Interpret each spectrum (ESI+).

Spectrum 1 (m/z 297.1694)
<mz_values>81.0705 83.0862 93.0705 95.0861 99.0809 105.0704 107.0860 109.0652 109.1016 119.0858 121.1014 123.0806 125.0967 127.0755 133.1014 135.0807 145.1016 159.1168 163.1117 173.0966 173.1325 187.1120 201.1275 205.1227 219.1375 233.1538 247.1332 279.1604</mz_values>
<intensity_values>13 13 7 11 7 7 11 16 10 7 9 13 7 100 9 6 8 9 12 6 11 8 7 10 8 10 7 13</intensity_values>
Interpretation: Ion formula C16H25O5+; adduct and structure open. Retention 9.2 min.
Fragment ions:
- 81.0705: C6H9+
- 83.0862: C6H11+
- 93.0705: C7H9+
- 95.0861: C7H11+
- 99.0809: C6H11O+
- 105.0704: C8H9+
- 107.0860: C8H11+
- 109.0652: C7H9O+
- 109.1016: C8H13+
- 119.0858: C9H11+
- 121.1014: C9H13+
- 123.0806: C8H11O+
- 125.0967: C8H13O+
- 127.0755: C7H11O2+
- 133.1014: C10H13+
- 135.0807: C9H11O+
- 145.1016: C11H13+
- 159.1168: C12H15+
- 163.1117: C11H15O+
- 173.1325: C13H17+
- 187.1120: C13H15O+
- 201.1275: C14H17O+ (C2H8O4 lost)
- 205.1227: C13H17O2+ (C3H8O3 lost)
- 219.1375: C14H19O2+ (C2H6O3 lost)
- 233.1538: C15H21O2+ (CH2O2 + H2O lost)
- 247.1332: C15H19O3+ (CH6O2 lost)
- 279.1604: C16H23O4+ (H2O lost)

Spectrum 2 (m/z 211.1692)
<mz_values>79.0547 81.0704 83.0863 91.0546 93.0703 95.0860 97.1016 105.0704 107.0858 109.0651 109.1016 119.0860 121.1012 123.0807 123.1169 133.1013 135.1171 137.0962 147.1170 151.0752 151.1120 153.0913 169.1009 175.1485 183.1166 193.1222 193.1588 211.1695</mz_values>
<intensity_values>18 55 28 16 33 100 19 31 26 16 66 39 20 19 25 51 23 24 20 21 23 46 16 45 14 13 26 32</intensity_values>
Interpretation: Ion formula C13H23O2+; adduct and structure open. Retention 9.4 min.
Fragment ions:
- 79.0547: C6H7+
- 81.0704: C6H9+
- 83.0863: C6H11+
- 91.0546: C7H7+
- 93.0703: C7H9+
- 95.0860: C7H11+
- 97.1016: C7H13+
- 105.0704: C8H9+
- 107.0858: C8H11+
- 109.0651: C7H9O+
- 109.1016: C8H13+
- 121.1012: C9H13+ (C4H10O2 lost)
- 123.0807: C8H11O+ (C5H12O lost)
- 123.1169: C9H15+ (C4H8O2 lost)
- 133.1013: C10H13+ (C3H10O2 lost)
- 135.1171: C10H15+ (C3H8O2 lost)
- 137.0962: C9H13O+ (C4H10O lost)
- 147.1170: C11H15+ (C2H8O2 lost)
- 151.1120: C10H15O+ (C3H8O lost)
- 153.0913: C9H13O2+ (C4H10 lost)
- 175.1485: C13H19+ (2 H2O lost)
- 193.1588: C13H21O+ (H2O lost)
- 211.1695: C13H23O2+ precursor

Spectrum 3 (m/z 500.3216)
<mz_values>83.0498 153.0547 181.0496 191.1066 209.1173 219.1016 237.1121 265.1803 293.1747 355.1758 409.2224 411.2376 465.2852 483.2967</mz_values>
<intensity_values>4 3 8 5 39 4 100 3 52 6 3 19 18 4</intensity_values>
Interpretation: Best ion formula, uncertain: C26H46NO8+. Retention 10.4 min.
Fragment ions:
- 83.0498: C5H7O+
- 181.0496: C9H9O4+
- 191.1066: C12H15O2+
- 209.1173: C12H17O3+
- 237.1121: C13H17O4+
- 293.1747: C17H25O4+
- 355.1758: C18H27O7+
- 411.2376: C22H35O7+ (C4H11NO lost)
- 465.2852: C26H41O7+ (H2O + NH3 lost)
- 483.2967: C26H43O8+ (NH3 lost)

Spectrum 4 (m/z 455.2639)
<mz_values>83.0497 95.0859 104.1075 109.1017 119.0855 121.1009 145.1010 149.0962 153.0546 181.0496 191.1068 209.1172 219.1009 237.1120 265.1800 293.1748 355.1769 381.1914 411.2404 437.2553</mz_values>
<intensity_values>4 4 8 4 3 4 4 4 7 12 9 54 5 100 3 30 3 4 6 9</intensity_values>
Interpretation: Best ion formula, uncertain: C24H39O8+. Retention 9.8 min.
Fragment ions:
- 83.0497: C5H7O+
- 95.0859: C7H11+
- 153.0546: C8H9O3+
- 181.0496: C9H9O4+
- 191.1068: C12H15O2+
- 209.1172: C12H17O3+
- 237.1120: C13H17O4+
- 293.1748: C17H25O4+
- 437.2553: C24H37O7+ (H2O lost)

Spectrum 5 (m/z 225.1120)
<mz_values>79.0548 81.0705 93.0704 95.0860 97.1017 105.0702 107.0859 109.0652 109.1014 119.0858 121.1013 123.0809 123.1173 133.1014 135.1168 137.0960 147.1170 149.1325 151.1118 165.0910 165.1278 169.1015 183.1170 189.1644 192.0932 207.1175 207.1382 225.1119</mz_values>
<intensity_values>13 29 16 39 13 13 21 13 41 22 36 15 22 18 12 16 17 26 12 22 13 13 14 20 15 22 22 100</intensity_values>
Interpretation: Ion formula C12H17O4+; adduct and structure open. Possibly formed in the source. Retention 9.7 min.
Fragment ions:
- 79.0548: C6H7+
- 81.0705: C6H9+
- 93.0704: C7H9+
- 95.0860: C7H11+
- 97.1017: C7H13+
- 105.0702: C8H9+
- 107.0859: C8H11+
- 109.0652: C7H9O+
- 109.1014: C8H13+
- 119.0858: C9H11+
- 121.1013: C9H13+
- 123.0809: C8H11O+
- 123.1173: C9H15+
- 133.1014: C10H13+ (C2H4O4 lost)
- 135.1168: C10H15+ (C2H2O4 lost)
- 137.0960: C9H13O+ (C3H4O3 lost)
- 147.1170: C11H15+ (CH2O4 lost)
- 151.1118: C10H15O+ (C2H2O3 lost)
- 165.0910: C10H13O2+ (C2H4O2 lost)
- 225.1119: C12H17O4+ precursor

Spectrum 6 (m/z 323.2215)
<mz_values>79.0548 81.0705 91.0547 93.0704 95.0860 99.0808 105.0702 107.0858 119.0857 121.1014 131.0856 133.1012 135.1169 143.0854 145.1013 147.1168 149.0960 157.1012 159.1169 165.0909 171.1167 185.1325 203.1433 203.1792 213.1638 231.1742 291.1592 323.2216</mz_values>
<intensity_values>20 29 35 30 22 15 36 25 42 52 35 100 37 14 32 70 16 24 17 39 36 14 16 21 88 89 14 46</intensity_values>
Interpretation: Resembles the [M+H]+ spectrum of Dehydroepiandrosterone (CC12CCC3C(CC=C4CC(O)CCC43C)C1CCC2=O, m/z 289.2162); the precursor differs by +H2O2. So [M+H]+ of C19H30O4. Treat the relationship as a lead only. Retention 9.3 min.
Fragment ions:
- 79.0548: C6H7+
- 81.0705: C6H9+
- 91.0547: C7H7+
- 93.0704: C7H9+
- 95.0860: C7H11+
- 105.0702: C8H9+
- 107.0858: C8H11+
- 119.0857: C9H11+
- 121.1014: C9H13+
- 131.0856: C10H11+
- 133.1012: C10H13+
- 135.1169: C10H15+
- 143.0854: C11H11+
- 145.1013: C11H13+
- 147.1168: C11H15+
- 157.1012: C12H13+
- 159.1169: C12H15+
- 165.0909: C10H13O2+
- 171.1167: C13H15+
- 213.1638: C16H21+
- 231.1742: C16H23O+ (C3H8O3 lost)
- 323.2216: C19H31O4+ precursor

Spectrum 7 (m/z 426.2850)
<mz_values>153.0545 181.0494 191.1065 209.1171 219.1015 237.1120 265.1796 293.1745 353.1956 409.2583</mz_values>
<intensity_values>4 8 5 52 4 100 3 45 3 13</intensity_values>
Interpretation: Likely formula C23H36O6 ([M+NH4]+, ion C23H40NO6+). Retention 10.5 min.
Fragment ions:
- 153.0545: C8H9O3+
- 181.0494: C9H9O4+
- 191.1065: C12H15O2+
- 209.1171: C12H17O3+
- 219.1015: C13H15O3+
- 237.1120: C13H17O4+
- 293.1745: C17H25O4+
- 409.2583: C23H37O6+ (NH3 lost)

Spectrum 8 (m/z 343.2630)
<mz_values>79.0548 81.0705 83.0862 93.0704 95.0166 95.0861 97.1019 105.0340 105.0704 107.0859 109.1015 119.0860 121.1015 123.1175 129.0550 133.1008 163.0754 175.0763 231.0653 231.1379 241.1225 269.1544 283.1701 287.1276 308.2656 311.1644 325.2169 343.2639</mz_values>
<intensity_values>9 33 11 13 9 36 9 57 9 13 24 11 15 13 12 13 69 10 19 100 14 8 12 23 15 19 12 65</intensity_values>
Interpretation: Ion formula C23H35O2+; adduct and structure open. Retention 10.5 min.
Fragment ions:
- 79.0548: C6H7+
- 81.0705: C6H9+
- 83.0862: C6H11+
- 93.0704: C7H9+
- 95.0861: C7H11+
- 97.1019: C7H13+
- 105.0340: C7H5O+
- 105.0704: C8H9+
- 107.0859: C8H11+
- 109.1015: C8H13+
- 119.0860: C9H11+
- 121.1015: C9H13+
- 123.1175: C9H15+
- 133.1008: C10H13+
- 163.0754: C10H11O2+
- 175.0763: C11H11O2+
- 231.1379: C15H19O2+
- 343.2639: C23H35O2+ precursor

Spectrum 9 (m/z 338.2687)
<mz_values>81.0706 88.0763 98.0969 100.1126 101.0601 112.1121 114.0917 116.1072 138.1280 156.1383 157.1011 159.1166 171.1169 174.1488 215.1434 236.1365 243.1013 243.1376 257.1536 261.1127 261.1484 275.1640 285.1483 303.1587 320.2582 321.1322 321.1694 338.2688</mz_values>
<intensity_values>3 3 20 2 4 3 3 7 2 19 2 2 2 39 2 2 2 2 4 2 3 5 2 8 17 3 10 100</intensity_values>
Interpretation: Likely formula C20H35NO3 ([M+H]+, ion C20H36NO3+). Retention 7.9 min.
Fragment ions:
- 81.0706: C6H9+
- 88.0763: C4H10NO+
- 98.0969: C6H12N+
- 100.1126: C6H14N+
- 101.0601: C5H9O2+
- 112.1121: C7H14N+
- 114.0917: C6H12NO+
- 116.1072: C6H14NO+
- 138.1280: C9H16N+
- 156.1383: C9H18NO+
- 157.1011: C12H13+
- 159.1166: C12H15+
- 171.1169: C13H15+
- 174.1488: C9H20NO2+
- 320.2582: C20H34NO2+ (H2O lost)
- 338.2688: C20H36NO3+ precursor

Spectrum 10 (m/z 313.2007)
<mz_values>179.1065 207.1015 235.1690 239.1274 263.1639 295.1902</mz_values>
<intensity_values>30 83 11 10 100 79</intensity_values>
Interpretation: Likely formula C17H28O5 ([M+H]+, ion C17H29O5+). Retention 9.9 min.
Fragment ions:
- 179.1065: C11H15O2+
- 235.1690: C15H23O2+ (C2H6O3 lost)
- 239.1274: C13H19O4+ (C4H10O lost)
- 263.1639: C16H23O3+ (CH6O2 lost)
- 295.1902: C17H27O4+ (H2O lost)

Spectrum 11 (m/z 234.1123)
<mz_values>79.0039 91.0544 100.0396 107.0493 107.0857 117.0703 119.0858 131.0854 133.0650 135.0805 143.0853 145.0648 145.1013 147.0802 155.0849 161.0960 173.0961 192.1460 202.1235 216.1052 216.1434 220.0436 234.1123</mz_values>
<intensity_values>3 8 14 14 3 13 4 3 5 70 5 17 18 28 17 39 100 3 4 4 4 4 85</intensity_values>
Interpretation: Ion formula C13H16NO3+; adduct and structure open. Class: Phenol ethers. Retention 8.1 min.
Fragment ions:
- 91.0544: C7H7+
- 100.0396: C4H6NO2+
- 107.0493: C7H7O+
- 117.0703: C9H9+
- 133.0650: C9H9O+
- 135.0805: C9H11O+ (C4H5NO2 lost)
- 143.0853: C11H11+ (C2H5NO3 lost)
- 145.0648: C10H9O+ (C3H7NO2 lost)
- 145.1013: C11H13+ (C2H3NO3 lost)
- 147.0802: C10H11O+ (C3H5NO2 lost)
- 161.0960: C11H13O+ (C2H3NO2 lost)
- 173.0961: C12H13O+ (CH3NO2 lost)
- 234.1123: C13H16NO3+ precursor

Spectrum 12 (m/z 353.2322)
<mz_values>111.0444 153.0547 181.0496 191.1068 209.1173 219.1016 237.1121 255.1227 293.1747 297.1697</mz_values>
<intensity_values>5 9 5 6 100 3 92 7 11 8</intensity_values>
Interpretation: Best ion formula, uncertain: C20H33O5+. Retention 10.5 min.
Fragment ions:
- 111.0444: C6H7O2+
- 153.0547: C8H9O3+
- 181.0496: C9H9O4+
- 191.1068: C12H15O2+
- 209.1173: C12H17O3+
- 237.1121: C13H17O4+
- 255.1227: C13H19O5+ (C7H14 lost)
- 293.1747: C17H25O4+ (C3H8O lost)
- 297.1697: C16H25O5+ (C4H8 lost)

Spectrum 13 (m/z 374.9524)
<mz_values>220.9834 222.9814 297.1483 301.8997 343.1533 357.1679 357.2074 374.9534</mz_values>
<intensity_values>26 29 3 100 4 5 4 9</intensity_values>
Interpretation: No annotation. Retention 8.9 min.

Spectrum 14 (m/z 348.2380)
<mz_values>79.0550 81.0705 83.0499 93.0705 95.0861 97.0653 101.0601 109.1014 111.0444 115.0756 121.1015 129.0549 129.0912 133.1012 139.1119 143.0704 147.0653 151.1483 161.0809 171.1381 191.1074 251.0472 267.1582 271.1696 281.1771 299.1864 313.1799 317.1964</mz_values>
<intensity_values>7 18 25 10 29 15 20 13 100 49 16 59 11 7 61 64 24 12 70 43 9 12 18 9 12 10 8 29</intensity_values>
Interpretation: Likely formula C17H30O6 ([M+NH4]+, ion C17H34NO6+). Class: Fatty Acyls. Retention 10.2 min.
Fragment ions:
- 79.0550: C6H7+
- 81.0705: C6H9+
- 83.0499: C5H7O+
- 93.0705: C7H9+
- 95.0861: C7H11+
- 97.0653: C6H9O+
- 101.0601: C5H9O2+
- 109.1014: C8H13+
- 111.0444: C6H7O2+
- 115.0756: C6H11O2+
- 121.1015: C9H13+
- 129.0549: C6H9O3+
- 129.0912: C7H13O2+
- 133.1012: C10H13+
- 139.1119: C9H15O+
- 143.0704: C7H11O3+
- 147.0653: C6H11O4+
- 151.1483: C11H19+
- 161.0809: C7H13O4+
- 171.1381: C10H19O2+
- 191.1074: C12H15O2+
- 299.1864: C16H27O5+ (CH7NO lost)
- 317.1964: C16H29O6+ (CH5N lost)

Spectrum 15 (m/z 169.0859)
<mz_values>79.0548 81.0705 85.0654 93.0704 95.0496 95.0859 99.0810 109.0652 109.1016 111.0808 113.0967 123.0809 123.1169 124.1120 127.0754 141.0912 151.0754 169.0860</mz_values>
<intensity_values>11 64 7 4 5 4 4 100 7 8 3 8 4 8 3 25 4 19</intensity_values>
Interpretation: Ion formula C9H13O3+; adduct and structure open. Retention 10.0 min.
Fragment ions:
- 79.0548: C6H7+ (C3H6O3 lost)
- 81.0705: C6H9+ (C3H4O3 lost)
- 85.0654: C5H9O+ (C4H4O2 lost)
- 93.0704: C7H9+ (C2H4O3 lost)
- 95.0496: C6H7O+ (C3H6O2 lost)
- 109.0652: C7H9O+ (C2H4O2 lost)
- 111.0808: C7H11O+ (C2H2O2 lost)
- 123.0809: C8H11O+ (CH2O2 lost)
- 141.0912: C8H13O2+ (CO lost)
- 169.0860: C9H13O3+ precursor

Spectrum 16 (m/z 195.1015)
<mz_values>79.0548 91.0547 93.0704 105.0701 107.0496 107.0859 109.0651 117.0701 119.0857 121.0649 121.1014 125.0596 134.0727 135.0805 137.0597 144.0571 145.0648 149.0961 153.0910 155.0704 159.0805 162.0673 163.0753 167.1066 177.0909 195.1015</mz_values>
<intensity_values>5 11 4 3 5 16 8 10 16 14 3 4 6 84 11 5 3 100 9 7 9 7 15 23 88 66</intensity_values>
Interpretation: Ion formula C11H15O3+; adduct and structure open. Retention 7.9 min.
Fragment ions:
- 79.0548: C6H7+
- 91.0547: C7H7+
- 93.0704: C7H9+
- 107.0496: C7H7O+ (C4H8O2 lost)
- 107.0859: C8H11+ (C3H4O3 lost)
- 109.0651: C7H9O+ (C4H6O2 lost)
- 117.0701: C9H9+ (C2H6O3 lost)
- 119.0857: C9H11+ (C2H4O3 lost)
- 121.0649: C8H9O+ (C3H6O2 lost)
- 135.0805: C9H11O+ (C2H4O2 lost)
- 137.0597: C8H9O2+ (C3H6O lost)
- 149.0961: C10H13O+ (CH2O2 lost)
- 153.0910: C9H13O2+ (C2H2O lost)
- 155.0704: C8H11O3+ (C3H4 lost)
- 159.0805: C11H11O+ (2 H2O lost)
- 163.0753: C10H11O2+ (CH4O lost)
- 167.1066: C10H15O2+ (CO lost)
- 177.0909: C11H13O2+ (H2O lost)
- 195.1015: C11H15O3+ precursor

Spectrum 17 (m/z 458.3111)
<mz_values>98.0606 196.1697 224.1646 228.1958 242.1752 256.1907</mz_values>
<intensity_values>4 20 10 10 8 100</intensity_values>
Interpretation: Best ion formula, uncertain: C24H44NO7+. Retention 10.3 min.
Fragment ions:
- 196.1697: C12H22NO+
- 224.1646: C13H22NO2+
- 228.1958: C13H26NO2+
- 242.1752: C13H24NO3+
- 256.1907: C14H26NO3+

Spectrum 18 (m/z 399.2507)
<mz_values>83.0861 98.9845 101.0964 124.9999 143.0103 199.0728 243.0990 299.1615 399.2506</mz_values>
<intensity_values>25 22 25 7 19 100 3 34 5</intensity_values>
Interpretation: Ion formula C18H40O7P+; adduct and structure open. Class: Organic phosphoric acids and derivatives. Retention 10.4 min.
Fragment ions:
- 83.0861: C6H11+
- 98.9845: H4O4P+
- 101.0964: C6H13O+
- 124.9999: C2H6O4P+
- 143.0103: C2H8O5P+
- 199.0728: C6H16O5P+
- 399.2506: C18H40O7P+ precursor

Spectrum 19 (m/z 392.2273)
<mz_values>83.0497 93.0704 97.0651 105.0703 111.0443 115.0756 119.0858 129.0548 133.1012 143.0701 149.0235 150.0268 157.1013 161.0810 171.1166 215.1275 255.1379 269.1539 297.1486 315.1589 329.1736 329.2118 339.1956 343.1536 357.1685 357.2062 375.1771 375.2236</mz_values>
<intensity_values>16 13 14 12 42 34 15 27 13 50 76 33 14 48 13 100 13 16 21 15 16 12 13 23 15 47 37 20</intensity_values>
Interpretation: Likely formula C18H30O8 ([M+NH4]+, ion C18H34NO8+). Retention 9.5 min.
Fragment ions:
- 83.0497: C5H7O+
- 93.0704: C7H9+
- 97.0651: C6H9O+
- 105.0703: C8H9+
- 111.0443: C6H7O2+
- 115.0756: C6H11O2+
- 119.0858: C9H11+
- 129.0548: C6H9O3+
- 133.1012: C10H13+
- 143.0701: C7H11O3+
- 149.0235: C8H5O3+
- 157.1013: C12H13+
- 161.0810: C7H13O4+
- 171.1166: C13H15+
- 215.1275: C11H19O4+

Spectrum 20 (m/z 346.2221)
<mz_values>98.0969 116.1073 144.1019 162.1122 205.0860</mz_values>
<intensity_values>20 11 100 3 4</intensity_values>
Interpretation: Likely formula C17H31NO6 ([M+H]+, ion C17H32NO6+). Retention 7.7 min.
Fragment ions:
- 98.0969: C6H12N+
- 116.1073: C6H14NO+
- 144.1019: C7H14NO2+

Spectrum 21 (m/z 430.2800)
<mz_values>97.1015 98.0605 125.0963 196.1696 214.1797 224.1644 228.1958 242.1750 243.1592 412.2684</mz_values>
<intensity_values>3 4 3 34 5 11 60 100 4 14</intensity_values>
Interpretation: Likely formula C22H39NO7 ([M+H]+, ion C22H40NO7+). Retention 8.6 min.
Fragment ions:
- 196.1696: C12H22NO+
- 214.1797: C12H24NO2+
- 224.1644: C13H22NO2+
- 228.1958: C13H26NO2+
- 242.1750: C13H24NO3+
- 243.1592: C13H23O4+

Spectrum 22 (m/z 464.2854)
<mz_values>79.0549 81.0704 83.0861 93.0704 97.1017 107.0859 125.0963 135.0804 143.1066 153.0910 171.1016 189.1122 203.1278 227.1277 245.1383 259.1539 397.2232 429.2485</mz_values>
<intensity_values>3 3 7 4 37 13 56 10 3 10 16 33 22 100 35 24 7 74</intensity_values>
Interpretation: Likely formula C22H38O9 ([M+NH4]+, ion C22H42NO9+). Retention 9.3 min.
Fragment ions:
- 83.0861: C6H11+
- 97.1017: C7H13+
- 107.0859: C8H11+
- 125.0963: C8H13O+
- 135.0804: C9H11O+
- 153.0910: C9H13O2+
- 171.1016: C9H15O3+
- 189.1122: C9H17O4+
- 203.1278: C10H19O4+
- 227.1277: C12H19O4+
- 245.1383: C12H21O5+
- 259.1539: C13H23O5+
- 397.2232: C21H33O7+ (CH9NO2 lost)
- 429.2485: C22H37O8+ (H2O + NH3 lost)
Chance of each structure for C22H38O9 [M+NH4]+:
- COC(=O)CCCCCCCC(=O)OCC(O)COC(=O)CCCCCCCC(=O)O (in silico): 0.05
- COC(=O)CCCCCCCC(=O)OC(CO)COC(=O)CCCCCCCC(=O)O (in silico): 0.04
- COC(=O)CCCCCCCC(=O)OCC(CO)OC(=O)CCCCCCCC(=O)O (in silico): 0.04
- not listed: 0.87

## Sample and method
Source given for the study: environmental samples
MS platform: Q Exactive
Preparation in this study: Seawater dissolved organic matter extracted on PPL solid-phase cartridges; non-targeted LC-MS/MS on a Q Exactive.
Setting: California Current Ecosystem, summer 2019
Extract: PPL solid-phase extraction
Material: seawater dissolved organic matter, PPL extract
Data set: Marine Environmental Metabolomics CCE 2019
